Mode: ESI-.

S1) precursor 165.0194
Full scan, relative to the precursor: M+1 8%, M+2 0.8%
(165.0189,903) [C8H5O4- precursor]
(146.1897,286)
(136.9325,1846)
(121.0296,9999) [C7H5O2- (CO2 lost)]
(112.9513,288)
(108.9375,473)
(72.9930,290)
-> Ion C8H5O4-, likely [M-H]- of C8H6O4; structure open. Confidence 0.99. RT 6.8 min. Energy setting: 40.
Candidates for C8H6O4 [M-H]-, with the chance of each: Terephthalic acid, O=C(O)c1ccc(C(=O)O)cc1 0.33; something else 0.67

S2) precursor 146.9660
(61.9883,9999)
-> Not annotated. RT 6.6 min. Energy setting: 40.

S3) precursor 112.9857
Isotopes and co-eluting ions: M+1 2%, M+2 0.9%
(85.0926,1516)
(85.0297,1850)
(68.9957,9999) [CF3- (CO2 lost)]
(61.9886,1473)
-> Composition C2F3O2-; not identified further. Confidence 0.97. RT 6.7 min. Energy setting: 40.

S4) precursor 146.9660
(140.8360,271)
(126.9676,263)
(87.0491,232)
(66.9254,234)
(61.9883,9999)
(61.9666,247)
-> No confident match or formula. RT 7.7 min. Energy setting: 40.

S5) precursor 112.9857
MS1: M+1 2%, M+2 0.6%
(99.1078,1420)
(94.0239,1533)
(78.9821,1422)
(75.9085,1428)
(68.9957,9999) [CF3- (CO2 lost)]
(52.9957,1592)
-> Ion C2F3O2-, likely [M-H]- of C2HF3O2; structure open. Likely class: Carboxylic acids and derivatives. Confidence 0.99. RT 7.2 min. Energy setting: 40.
Candidates for C2HF3O2 [M-H]-, with the chance of each: Trifluoroacetic acid, O=C(O)C(F)(F)F 0.49; 2,2-difluoro-2-hydroxyacetyl fluoride, O=C(F)C(O)(F)F 0.12; 3,3,4-trifluorodioxetane, FC1OOC1(F)F 0.04; something else 0.35

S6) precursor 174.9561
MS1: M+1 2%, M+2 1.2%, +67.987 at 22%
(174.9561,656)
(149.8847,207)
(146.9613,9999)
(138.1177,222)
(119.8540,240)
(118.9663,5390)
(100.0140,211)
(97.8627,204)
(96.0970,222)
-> No annotation. RT 6.6 min. Energy setting: 40.

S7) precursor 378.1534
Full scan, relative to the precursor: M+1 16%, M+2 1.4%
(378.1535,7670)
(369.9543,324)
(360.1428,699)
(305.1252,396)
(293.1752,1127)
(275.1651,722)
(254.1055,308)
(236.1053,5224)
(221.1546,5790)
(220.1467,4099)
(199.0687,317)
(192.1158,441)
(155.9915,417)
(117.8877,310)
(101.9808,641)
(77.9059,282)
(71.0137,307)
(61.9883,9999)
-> No confident match or formula. RT 7.3 min. Energy setting: 40.

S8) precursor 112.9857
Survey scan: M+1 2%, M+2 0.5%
(111.0934,1484)
(85.0294,1600)
(84.9465,1230)
(68.9975,1252)
(68.9957,9999) [CF3- (CO2 lost)]
(64.0289,1111)
-> Ion C2F3O2-, likely [M-H]- of C2HF3O2; structure open. Likely class: Carboxylic acids and derivatives. Confidence 0.99. RT 6.6 min. Energy setting: 40.
Candidates for C2HF3O2 [M-H]-, with the chance of each: Trifluoroacetic acid, O=C(O)C(F)(F)F 0.50; 2,2-difluoro-2-hydroxyacetyl fluoride, O=C(F)C(O)(F)F 0.10; 3,3,4-trifluorodioxetane, FC1OOC1(F)F 0.05; something else 0.35

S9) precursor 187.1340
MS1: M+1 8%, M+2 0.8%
(187.1339,6933) [C10H19O3- precursor]
(141.1286,9999) [C9H17O- (CH2O2 lost)]
(128.8839,346)
(125.0974,1214) [C8H13O- (C2H6O2 lost)]
(105.8784,302)
(62.8939,319)
(55.0827,329)
-> Composition C10H19O3-; not identified further. Confidence 1.00. RT 7.2 min. Energy setting: 40.

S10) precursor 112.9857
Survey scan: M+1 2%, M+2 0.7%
(96.9144,1473)
(68.9957,9999) [CF3- (CO2 lost)]
(55.0110,1308)
(51.9360,1346)
-> Ion C2F3O2-, likely [M-H]- of C2HF3O2; structure open. Likely class: Carboxylic acids and derivatives. Confidence 0.96. RT 6.8 min. Energy setting: 40.
Candidates for C2HF3O2 [M-H]-, with the chance of each: Trifluoroacetic acid, O=C(O)C(F)(F)F 0.49; 2,2-difluoro-2-hydroxyacetyl fluoride, O=C(F)C(O)(F)F 0.11; 3,3,4-trifluorodioxetane, FC1OOC1(F)F 0.04; something else 0.36

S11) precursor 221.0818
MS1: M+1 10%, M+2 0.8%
(221.0817,1965) [C12H13O4- precursor]
(121.0295,9999) [C7H5O2-]
(120.0218,820)
-> Ion C12H13O4-, likely [M-H]- of C12H14O4; structure open. Confidence 1.00. RT 6.3 min. Energy setting: 40.

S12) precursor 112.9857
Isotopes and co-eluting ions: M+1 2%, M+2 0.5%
(86.0000,1407)
(85.0294,1639)
(68.9957,9999) [CF3- (CO2 lost)]
(61.9882,2221)
(59.0141,1686)
-> Composition C2F3O2-; not identified further. Likely class: Carboxylic acids and derivatives. Confidence 0.99. RT 6.9 min. Energy setting: 40.

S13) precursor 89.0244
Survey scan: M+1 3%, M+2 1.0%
(89.0244,9999) [C3H5O3- precursor]
(71.0139,390) [C3H3O2- (H2O lost)]
(59.0681,254)
(59.0137,241) [C2H3O2- (CH2O lost)]
-> Ion C3H5O3-, likely [M-H]- of C3H6O3; structure open. Confidence 0.91. RT 7.0 min. Energy setting: 40.
Candidates for C3H6O3 [M-H]-, with the chance of each: 2-(hydroxymethyl)oxiran-2-ol, OCC1(O)CO1 0.30; Glyceraldehyde, O=CC(O)CO 0.15; Dihydroxyacetone, O=C(CO)CO 0.07; something else 0.48

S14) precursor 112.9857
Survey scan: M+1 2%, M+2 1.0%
(84.9907,1294) [CF3O- (CO lost)]
(68.9957,9999) [CF3- (CO2 lost)]
(66.0659,1251)
(52.0298,1279)
-> Ion C2F3O2-, likely [M-H]- of C2HF3O2; structure open. Likely class: Carboxylic acids and derivatives. Confidence 0.99. RT 7.7 min. Energy setting: 40.
Candidates for C2HF3O2 [M-H]-, with the chance of each: Trifluoroacetic acid, O=C(O)C(F)(F)F 0.39; 2,2-difluoro-2-hydroxyacetyl fluoride, O=C(F)C(O)(F)F 0.20; something else 0.41

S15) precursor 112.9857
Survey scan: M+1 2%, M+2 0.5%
(103.0941,1136)
(85.0297,1326)
(68.9957,9999) [CF3- (CO2 lost)]
(61.9882,1251)
-> Composition C2F3O2-; not identified further. Likely class: Carboxylic acids and derivatives. Confidence 0.98. RT 6.3 min. Energy setting: 40.

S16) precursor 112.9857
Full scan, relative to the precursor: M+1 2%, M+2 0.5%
(85.0294,2001)
(78.9226,1334)
(68.9956,9999) [CF3- (CO2 lost)]
(68.9937,1686)
-> Ion C2F3O2-, likely [M-H]- of C2HF3O2; structure open. Likely class: Carboxylic acids and derivatives. Confidence 0.92. RT 6.4 min. Energy setting: 40.
Candidates for C2HF3O2 [M-H]-, with the chance of each: Trifluoroacetic acid, O=C(O)C(F)(F)F 0.39; 2,2-difluoro-2-hydroxyacetyl fluoride, O=C(F)C(O)(F)F 0.14; difluoromethyl carbonofluoridate, O=C(F)OC(F)F 0.04; something else 0.43

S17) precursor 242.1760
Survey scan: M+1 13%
(242.1759,9999) [C13H24NO3- precursor]
(225.1495,2357) [C13H21O3- (NH3 lost)]
(224.1654,561) [C13H22NO2- (H2O lost)]
(181.1601,2411) [C12H21O- (CH3NO2 lost)]
(174.9558,1546)
(146.9613,2046)
(143.1531,347)
(126.0557,296) [C6H8NO2-]
(118.9663,373)
(81.0672,475)
-> Ion C13H24NO3-, likely [M-H]- of C13H25NO3; structure open. Confidence 0.93. RT 6.6 min. Energy setting: 40.
Candidates for C13H25NO3 [M-H]-, with the chance of each: 13-amino-13-oxotridecanoic acid, NC(=O)CCCCCCCCCCCC(=O)O (in silico) 0.18; something else 0.82

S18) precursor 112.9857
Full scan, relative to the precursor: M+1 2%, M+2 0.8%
(105.9813,1146)
(101.1133,1138)
(70.0639,1344)
(68.9957,9999) [CF3- (CO2 lost)]
-> Ion C2F3O2-, likely [M-H]- of C2HF3O2; structure open. Likely class: Carboxylic acids and derivatives. Confidence 0.98. RT 7.6 min. Energy setting: 40.
Candidates for C2HF3O2 [M-H]-, with the chance of each: Trifluoroacetic acid, O=C(O)C(F)(F)F 0.49; 2,2-difluoro-2-hydroxyacetyl fluoride, O=C(F)C(O)(F)F 0.11; difluoromethyl carbonofluoridate, O=C(F)OC(F)F 0.04; something else 0.36

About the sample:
Source: Mus musculus
Instrument: Thermo Q Exactive HF hybrid Orbitrap
Study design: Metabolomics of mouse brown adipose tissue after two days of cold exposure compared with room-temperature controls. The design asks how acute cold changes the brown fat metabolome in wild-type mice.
Method: negative mode, BEH C18
Genotype: wild type
Treatment: room temperature control 23 C
Material: brown adipose tissue
Time: 2 days
Study: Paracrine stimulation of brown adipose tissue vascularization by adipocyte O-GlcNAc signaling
